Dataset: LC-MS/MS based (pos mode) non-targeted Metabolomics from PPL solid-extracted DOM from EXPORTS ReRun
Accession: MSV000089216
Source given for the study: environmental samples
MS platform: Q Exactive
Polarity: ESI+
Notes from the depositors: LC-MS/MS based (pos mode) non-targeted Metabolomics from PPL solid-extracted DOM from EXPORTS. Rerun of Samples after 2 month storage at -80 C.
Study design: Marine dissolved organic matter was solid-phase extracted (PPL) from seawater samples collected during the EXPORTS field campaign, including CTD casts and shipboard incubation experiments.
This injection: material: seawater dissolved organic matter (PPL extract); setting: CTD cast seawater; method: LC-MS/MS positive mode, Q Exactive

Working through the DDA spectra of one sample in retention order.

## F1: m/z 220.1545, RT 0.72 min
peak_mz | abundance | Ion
220.1541 | 100 | C10H22NO4+ (precursor)
64.0164 | 33 | 
60.0815 | 23 | C3H10N+
197.9913 | 18 | 
83.0497 | 14 | C5H7O+
55.0549 | 12 | C4H7+
85.0289 | 12 | C4H5O2+
99.0443 | 11 | C5H7O2+
179.9808 | 9 | 
188.1277 | 8 | C9H18NO3+ (CH4O lost)
ID: Ion formula C10H22NO4+; adduct and structure open. (p = 0.94).
Candidates for C10H22NO4 [M]+, with the chance of each: COC1OC(C)C(O)C([N+](C)(C)C)C1O (28%); COC1OC(C)C(O)C(O)C1[N+](C)(C)C (in silico) (4%); something else (68%)

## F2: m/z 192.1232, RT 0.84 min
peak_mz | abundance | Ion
74.0606 | 100 | C3H8NO+
118.0864 | 51 | C5H12NO2+ (C3H6O2 lost)
160.0970 | 25 | C7H14NO3+ (CH4O lost)
146.0959 | 18 | 
99.0439 | 14 | C5H7O2+ (C3H11NO2 lost)
174.0907 | 14 | 
98.0602 | 12 | C5H8NO+ (C3H10O3 lost)
84.0449 | 9 | C4H6NO+
164.1064 | 8 | 
132.0803 | 8 | 
ID: Ion formula C8H18NO4+; adduct and structure open. (p = 1.00).
Candidates for C8H17NO4 [M+H]+, with the chance of each: 5-amino-4,6-dimethoxy-2-methyloxan-3-ol, COC1OC(C)C(O)C(OC)C1N (9%); 4-amino-2-methoxy-4,6-dimethyloxane-3,5-diol, COC1OC(C)C(O)C(C)(N)C1O (in silico) (7%); 5-amino-2,3-dimethoxy-6-methyloxan-4-ol, COC1OC(C)C(N)C(O)C1OC (6%); 2-methoxy-6-methyl-4-(methylamino)oxane-3,5-diol, CNC1C(O)C(C)OC(OC)C1O (in silico) (3%); something else (75%)

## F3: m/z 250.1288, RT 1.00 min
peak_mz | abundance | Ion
138.0550 | 100 | C7H8NO2+
126.0553 | 22 | C6H8NO2+
168.0655 | 22 | C8H10NO3+ (C2H10O3 lost)
98.0605 | 12 | C5H8NO+
96.0447 | 10 | C5H6NO+
74.0607 | 8 | C3H8NO+
140.0707 | 7 | C7H10NO2+
232.0950 | 6 | 
158.0815 | 6 | C7H12NO3+ (C3H8O3 lost)
84.0449 | 6 | C4H6NO+
ID: Ion formula C10H20NO6+; adduct and structure open. Class: Organooxygen compounds. (p = 1.00)

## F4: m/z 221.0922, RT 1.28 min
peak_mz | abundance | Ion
175.0869 | 100 | C10H11N2O+ (CH2O2 lost)
158.0602 | 45 | C10H8NO+ (CH5NO2 lost)
221.0919 | 38 | C11H13N2O3+ (precursor)
130.0653 | 19 | C9H8N+ (C2H5NO3 lost)
197.9914 | 17 | 
157.0767 | 15 | C10H9N2+ (CH2O2 + H2O lost)
132.0445 | 13 | C8H6NO+ (C3H7NO2 lost)
203.0828 | 12 | C11H11N2O2+ (H2O lost)
218.8037 | 11 | 
100.0249 | 10 | 
ID: Ion C11H13N2O3+, likely [M+H]+ of C11H12N2O3; structure open. (p = 0.92).
Candidates for C11H12N2O3 [M+H]+, with the chance of each: Oxindolylalanine, NC(CC1C(=O)Nc2ccccc21)C(=O)O (36%); O=C(O)C1CC2c3ccccc3NOC2N1 (4%); 2-(3-amino-2-oxo-3,4-dihydro-1H-quinolin-4-yl)acetic acid, NC1C(=O)Nc2ccccc2C1CC(=O)O (4%); O=C(O)C1CC2(O)c3ccccc3NC2N1 (3%); something else (53%)

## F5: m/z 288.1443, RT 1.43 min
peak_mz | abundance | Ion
58.0659 | 100 | C3H8N+
88.0760 | 57 | C4H10NO+
70.0656 | 46 | C4H8N+
102.0918 | 42 | C5H12NO+
220.9353 | 25 | 
74.0970 | 21 | C4H12N+
270.1332 | 14 | 
151.0384 | 12 | C8H7O3+
98.0603 | 12 | C5H8NO+
183.0660 | 11 | C9H11O4+
ID: Ion formula C13H22NO6+; adduct and structure open. (p = 0.93)

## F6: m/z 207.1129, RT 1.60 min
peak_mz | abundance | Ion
207.1131 | 100 | C11H15N2O2+ (precursor)
189.1026 | 47 | C11H13N2O+ (H2O lost)
175.0866 | 18 | C10H11N2O+ (CH4O lost)
105.0700 | 10 | C8H9+
161.0593 | 7 | C10H9O2+ (CH6N2 lost)
133.0648 | 7 | C9H9O+ (C2H6N2O lost)
161.0950 | 6 | 
161.1082 | 6 | C10H13N2+ (CH2O2 lost)
94.0655 | 6 | C6H8N+
119.0854 | 5 | C9H11+ (C2H4N2O2 lost)
ID: Ion formula C11H15N2O2+; adduct and structure open. (p = 0.98)

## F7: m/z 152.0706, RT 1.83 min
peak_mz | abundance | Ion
124.0758 | 100 | C7H10NO+ (CO lost)
152.0705 | 61 | C8H10NO2+ (precursor)
129.0204 | 21 | 
110.0604 | 11 | C6H8NO+ (C2H2O lost)
96.0814 | 11 | C6H10N+ (C2O2 lost)
81.0705 | 9 | C6H9+ (C2HNO2 lost)
101.0255 | 8 | 
147.0312 | 8 | 
92.9000 | 8 | 
119.0360 | 6 | 
ID: Ion formula C8H10NO2+; adduct and structure open. (p = 1.00)

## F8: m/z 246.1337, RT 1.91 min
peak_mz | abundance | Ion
85.0289 | 100 | C4H5O2+
125.0599 | 66 | C7H9O2+
98.0604 | 31 | C5H8NO+
140.0705 | 29 | C7H10NO2+
142.0863 | 26 | C7H12NO2+
126.0553 | 19 | C6H8NO2+
110.0606 | 16 | C6H8NO+
84.0451 | 15 | C4H6NO+
187.0965 | 13 | C9H15O4+ (C2H5NO lost)
152.0706 | 13 | C8H10NO2+ (C3H10O3 lost)
ID: [M+H]+ of CAR 4:1;O, C11H19NO5 (rule-based lipid annotation).

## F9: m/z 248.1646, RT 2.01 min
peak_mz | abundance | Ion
248.1644 | 100 | C15H22NO2+ (precursor)
75.0446 | 12 | C3H7O2+
100.0762 | 8 | C5H10NO+
125.0597 | 6 | C7H9O2+
157.0858 | 5 | 
190.1226 | 4 | C12H16NO+ (C3H6O lost)
110.0600 | 4 | C6H8NO+
230.1533 | 3 | 
142.0859 | 3 | C7H12NO2+
230.1184 | 3 | 
ID: Ion formula C15H22NO2+; adduct and structure open. (p = 1.00)

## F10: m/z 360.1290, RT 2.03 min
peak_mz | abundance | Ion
74.0970 | 100 | C4H12N+
219.8794 | 17 | 
57.0705 | 11 | C4H9+
279.0858 | 11 | 
307.0790 | 8 | 
190.0859 | 7 | C11H12NO2+
303.3160 | 7 | 
137.0603 | 7 | C8H9O2+
189.0904 | 6 | 
191.0687 | 6 | 
ID: Ion formula C15H22NO9+; adduct and structure open. This ion alone may not settle the call. (p = 0.91)

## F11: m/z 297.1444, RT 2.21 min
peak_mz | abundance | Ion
297.1451 | 100 | C14H21N2O5+ (precursor)
279.1338 | 49 | C14H19N2O4+ (H2O lost)
110.0603 | 30 | C6H8NO+
89.0601 | 27 | C4H9O2+
252.1226 | 26 | 
124.0762 | 25 | C7H10NO+
261.1225 | 24 | 
103.0393 | 23 | C4H7O3+
74.0972 | 23 | C4H12N+
107.0857 | 23 | C8H11+
ID: Best ion formula, uncertain: C14H21N2O5+. (p = 0.57)

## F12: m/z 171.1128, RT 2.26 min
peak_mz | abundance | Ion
171.1128 | 100 | C8H15N2O2+ (precursor)
89.0714 | 20 | C3H9N2O+ (C5H6O lost)
72.0450 | 18 | C3H6NO+ (C5H9NO lost)
126.0915 | 10 | C7H12NO+ (CH3NO lost)
108.0810 | 5 | C7H10N+ (CH5NO2 lost)
83.0861 | 4 | C6H11+ (C2H4N2O2 lost)
111.0443 | 4 | C6H7O2+ (C2H8N2 lost)
81.0705 | 3 | C6H9+ (C2H6N2O2 lost)
156.0905 | 3 | 
55.0549 | 2 | C4H7+
ID: Ion formula C8H15N2O2+; adduct and structure open. (p = 0.94)

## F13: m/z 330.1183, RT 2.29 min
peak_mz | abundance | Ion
74.0970 | 100 | C4H12N+
267.0856 | 16 | 
266.1019 | 12 | 
57.0704 | 12 | C4H9+
312.1030 | 10 | 
206.0832 | 8 | 
124.0761 | 7 | C7H10NO+
277.0693 | 7 | 
161.0589 | 7 | 
109.0652 | 7 | C7H9O+
ID: Ion formula C14H20NO8+; adduct and structure open. This ion alone may not settle the call. (p = 0.95)

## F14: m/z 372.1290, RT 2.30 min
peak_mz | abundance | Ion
74.0970 | 100 | C4H12N+
101.0600 | 26 | C5H9O2+
57.0706 | 8 | C4H9+
59.0499 | 7 | C3H7O+
291.0868 | 7 | C15H15O6+ (CH7NO3 lost)
337.0898 | 7 | 
354.1156 | 6 | 
308.1136 | 6 | C15H18NO6+ (CH2O2 + H2O lost)
294.0990 | 6 | 
201.0914 | 5 | C13H13O2+
ID: Best ion formula, uncertain: C16H22NO9+. (p = 0.68)

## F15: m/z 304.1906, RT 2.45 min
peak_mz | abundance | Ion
304.1903 | 100 | C18H26NO3+ (precursor)
74.0970 | 19 | C4H12N+
260.1653 | 5 | C16H22NO2+ (C2H4O lost)
286.1808 | 4 | C18H24NO2+ (H2O lost)
203.1306 | 2 | C13H17NO+•
136.0750 | 2 | 
286.1093 | 2 | 
57.0705 | 2 | C4H9+
109.0648 | 2 | C7H9O+
286.1469 | 2 | 
ID: Ion formula C18H26NO3+; adduct and structure open. (p = 0.98)

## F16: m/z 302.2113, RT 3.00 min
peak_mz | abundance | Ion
302.2108 | 100 | C19H28NO2+ (precursor)
74.0970 | 31 | C4H12N+
57.0704 | 3 | C4H9+
219.8392 | 3 | 
138.1277 | 1 | 
ID: Ion formula C19H28NO2+; adduct and structure open. (p = 0.97)

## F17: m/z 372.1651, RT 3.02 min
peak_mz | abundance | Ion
74.0970 | 100 | 
218.1570 | 14 | 
57.0706 | 8 | C4H9+
291.0852 | 5 | 
291.1206 | 4 | 
273.1117 | 4 | 
337.1288 | 4 | 
201.0927 | 4 | 
301.1074 | 3 | 
309.0969 | 3 | 
ID: Ion formula C17H26NO8+; adduct and structure open. (p = 0.95)

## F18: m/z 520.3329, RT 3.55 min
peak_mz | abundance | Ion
89.0602 | 100 | C4H9O2+
133.0860 | 45 | C6H13O3+
74.0970 | 11 | 
87.0445 | 8 | C4H7O2+
177.1124 | 8 | C8H17O4+
ID: Ion formula C22H50NO12+; adduct and structure open. (p = 0.98)

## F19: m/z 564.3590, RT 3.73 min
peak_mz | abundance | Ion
89.0602 | 100 | C4H9O2+
133.0860 | 44 | C6H13O3+
74.0970 | 10 | 
87.0446 | 10 | C4H7O2+
177.1120 | 9 | C8H17O4+
217.2267 | 7 | 
217.1998 | 4 | 
ID: Ion formula C24H54NO13+; adduct and structure open. (p = 1.00)

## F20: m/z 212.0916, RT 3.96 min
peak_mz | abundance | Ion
184.0967 | 100 | C9H14NO3+ (CO lost)
124.0757 | 56 | C7H10NO+ (C3H4O3 lost)
212.0917 | 32 | C10H14NO4+ (precursor)
156.1018 | 32 | C8H14NO2+ (C2O2 lost)
152.0700 | 10 | 
81.0703 | 9 | C6H9+
141.0908 | 5 | C8H13O2+ (C2HNO2 lost)
96.0809 | 5 | C6H10N+
88.0395 | 4 | C3H6NO2+
109.0648 | 4 | C7H9O+
ID: Ion formula C10H14NO4+; adduct and structure open. (p = 0.99)

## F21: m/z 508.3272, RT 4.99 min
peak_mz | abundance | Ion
74.0970 | 100 | C4H12N+
110.0967 | 59 | C7H12N+
508.3257 | 30 | C28H46NO7+ (precursor)
490.3162 | 30 | C28H44NO6+ (H2O lost)
472.3044 | 11 | 
57.0705 | 10 | C4H9+
434.3262 | 5 | 
93.0703 | 5 | C7H9+
416.3148 | 5 | 
81.0342 | 4 | C5H5O+
ID: Precursor ion composition C28H46NO7+; no structure assigned.

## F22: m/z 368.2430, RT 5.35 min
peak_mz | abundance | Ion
74.0970 | 100 | C4H12N+
59.0499 | 19 | C3H7O+
57.0706 | 6 | C4H9+
351.1444 | 5 | 
333.1321 | 4 | 
305.1392 | 4 | 
81.0704 | 3 | 
60.0533 | 3 | 
287.1279 | 3 | 
ID: Ion formula C20H34NO5+; adduct and structure open. (p = 0.95)

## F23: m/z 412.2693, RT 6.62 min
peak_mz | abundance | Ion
74.0970 | 100 | C4H12N+
57.0706 | 10 | C4H9+
ID: Ion formula C22H38NO6+; adduct and structure open. This ion alone may not settle the call. (p = 0.96)

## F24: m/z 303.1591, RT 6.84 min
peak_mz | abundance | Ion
247.0965 | 100 | C14H15O4+ (C4H8 lost)
285.1482 | 88 | 
303.1584 | 59 | C18H23O4+ (precursor)
187.0753 | 44 | C12H11O2+
243.1385 | 38 | C16H19O2+ (C2H4O2 lost)
151.0389 | 37 | C8H7O3+
183.1165 | 24 | C14H15+
81.0702 | 22 | C6H9+
159.0802 | 21 | C11H11O+
257.1541 | 20 | C17H21O2+ (CH2O2 lost)
ID: Ion formula C18H23O4+; adduct and structure open. (p = 1.00)

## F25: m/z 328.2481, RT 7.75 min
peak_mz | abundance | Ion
74.0970 | 100 | C4H12N+
57.0706 | 11 | C4H9+
303.3388 | 4 | 
234.9248 | 4 | 
127.1111 | 3 | 
187.1238 | 3 | 
278.2671 | 3 | 
ID: Ion formula C18H34NO4+; adduct and structure open. (p = 0.94)

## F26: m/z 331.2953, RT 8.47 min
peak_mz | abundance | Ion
74.0970 | 100 | C4H12N+
57.0706 | 11 | C4H9+
222.8388 | 7 | 
225.1270 | 6 | 
131.0862 | 6 | C10H11+
171.1167 | 5 | C13H15+
187.1122 | 5 | 
69.0707 | 5 | C5H9+
215.1064 | 4 | 
285.1830 | 4 | 
ID: Ion formula C18H39N2O3+; adduct and structure open. This ion alone may not settle the call. (p = 0.95)

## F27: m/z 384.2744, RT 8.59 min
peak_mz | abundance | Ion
74.0971 | 100 | C4H12N+
57.0707 | 13 | C4H9+
63.0631 | 6 | 
169.9351 | 6 | 
222.1766 | 6 | 
175.8772 | 6 | 
ID: Ion formula C21H38NO5+; adduct and structure open. (p = 0.94)

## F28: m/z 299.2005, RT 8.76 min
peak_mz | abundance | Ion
145.1012 | 100 | C11H13+
299.2003 | 96 | C20H27O2+ (precursor)
171.1163 | 9 | 
211.1487 | 8 | C16H19+ (C4H8O2 lost)
119.0856 | 7 | C9H11+
71.0495 | 6 | C4H7O+
147.1171 | 6 | C11H15+
149.9401 | 6 | 
197.1324 | 6 | C15H17+
284.1767 | 5 | 
ID: Ion formula C20H27O2+; adduct and structure open. (p = 1.00).
Candidates, with the chance of each: CC(C)(O)c1ccc2c(c1)CCC1C(C)(C(=O)O)CCCC21C as [M+H-H2O]+ (30%); C#CC1(O)CCC2C3CCC4=CC(O)CCC4=C3CCC21C as [M+H]+ (12%); CC(C)c1ccc2c(c1)C(O)CC1C(C)(C(=O)O)CCCC21C as [M+H-H2O]+ (6%); C=CCc1ccc2c(c1)CCC1C(C)(C(=O)O)CCCC21C as [M+H]+ (4%); C=C(C)c1ccc2c(c1)CCC1C(C)(C(=O)O)CCCC21C as [M+H]+ (4%); something else (44%)

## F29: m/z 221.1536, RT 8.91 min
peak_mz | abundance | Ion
221.1536 | 100 | C14H21O2+ (precursor)
161.1327 | 29 | C12H17+ (C2H4O2 lost)
189.1277 | 27 | C13H17O+ (CH4O lost)
109.1016 | 27 | C8H13+
69.0340 | 16 | C4H5O+
119.0858 | 15 | C9H11+
171.1164 | 13 | C13H15+ (CH6O2 lost)
147.0804 | 12 | C10H11O+ (C4H10O lost)
203.1421 | 11 | 
105.0694 | 11 | C8H9+
ID: Ion formula C14H21O2+; adduct and structure open. (p = 1.00)

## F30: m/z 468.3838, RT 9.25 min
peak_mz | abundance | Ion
283.1691 | 100 | C19H23O2+
339.2318 | 25 | C23H31O2+
130.1591 | 11 | C8H20N+
175.1118 | 9 | C12H15O+
147.1167 | 8 | C11H15+
74.0970 | 6 | C4H12N+
121.1013 | 5 | C9H13+
57.0706 | 5 | C4H9+
133.1011 | 3 | 
ID: Level 4: C31H49NO2 | [M+H]+.

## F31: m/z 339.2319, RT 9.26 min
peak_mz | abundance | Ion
283.1691 | 100 | C19H23O2+ (C4H8 lost)
121.1015 | 20 | C9H13+
175.1119 | 19 | C12H15O+
147.1167 | 16 | C11H15+
57.0705 | 13 | C4H9+
133.1009 | 11 | C10H13+
119.0857 | 7 | C9H11+
105.0701 | 6 | C8H9+
283.2047 | 5 | 
339.2321 | 4 | C23H31O2+ (precursor)
ID: Ion formula C23H31O2+; adduct and structure open. (p = 0.92)

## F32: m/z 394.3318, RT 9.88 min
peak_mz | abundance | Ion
74.0970 | 100 | C4H12N+
57.0706 | 14 | C4H9+
303.3299 | 6 | 
376.8821 | 6 | 
192.8071 | 5 | 
358.8107 | 5 | 
ID: Ion formula C24H44NO3+; adduct and structure open. (p = 0.98)

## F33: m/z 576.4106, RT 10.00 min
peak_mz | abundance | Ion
89.0603 | 100 | C4H9O2+
57.0706 | 81 | C4H9+
74.0970 | 55 | 
133.0861 | 49 | C6H13O3+
216.9653 | 47 | 
277.2157 | 33 | 
233.1898 | 27 | C16H25O+
121.0652 | 26 | C8H9O+
165.0909 | 18 | C10H13O2+
147.0802 | 16 | C10H11O+
ID: Ion formula C30H58NO9+; adduct and structure open. (p = 1.00)

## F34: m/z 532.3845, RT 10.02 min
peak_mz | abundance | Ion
89.0602 | 100 | 
57.0706 | 63 | C4H9+
133.0861 | 47 | 
74.0971 | 44 | 
277.2162 | 33 | C18H29O2+
121.0649 | 30 | C8H9O+
233.1905 | 25 | C16H25O+
165.0908 | 21 | C10H13O2+
147.0804 | 14 | C10H11O+
177.1119 | 13 | 
ID: Ion formula C28H54NO8+; adduct and structure open. Class: Benzene and substituted derivatives. (p = 1.00)

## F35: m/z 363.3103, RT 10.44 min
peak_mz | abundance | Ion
89.0602 | 100 | 
133.0861 | 33 | 
195.1228 | 19 | C8H19O5+
57.0705 | 6 | C4H9+
107.0700 | 5 | C4H11O3+
261.1841 | 5 | 
177.1116 | 5 | 
80.9484 | 5 | 
151.0962 | 5 | C6H15O4+
71.0862 | 4 | C5H11+
ID: Ion C20H43O5+, likely [M+H]+ of C20H42O5; structure open. Class: Organooxygen compounds. (p = 0.97).
Candidates for C20H42O5 [M+H]+, with the chance of each: 3,6,9,12-Tetraoxatetracosan-1-ol, CCCCCCCCCCCCOCCOCCOCCOCCO (30%); 2-[2-[2-(2-dodecan-2-yloxyethoxy)ethoxy]ethoxy]ethanol, CCCCCCCCCCC(C)OCCOCCOCCOCCO (8%); something else (62%)

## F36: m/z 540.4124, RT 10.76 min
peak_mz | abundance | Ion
74.0971 | 100 | 
89.0603 | 58 | C4H9O2+
73.0291 | 40 | C3H5O2+
133.0862 | 30 | C6H13O3+
57.0705 | 25 | C4H9+
71.0860 | 15 | C5H11+
514.2395 | 6 | 
361.0384 | 6 | 
234.8770 | 6 | 
79.0806 | 6 | 
ID: Ion formula C27H58NO9+; adduct and structure open. (p = 0.91)
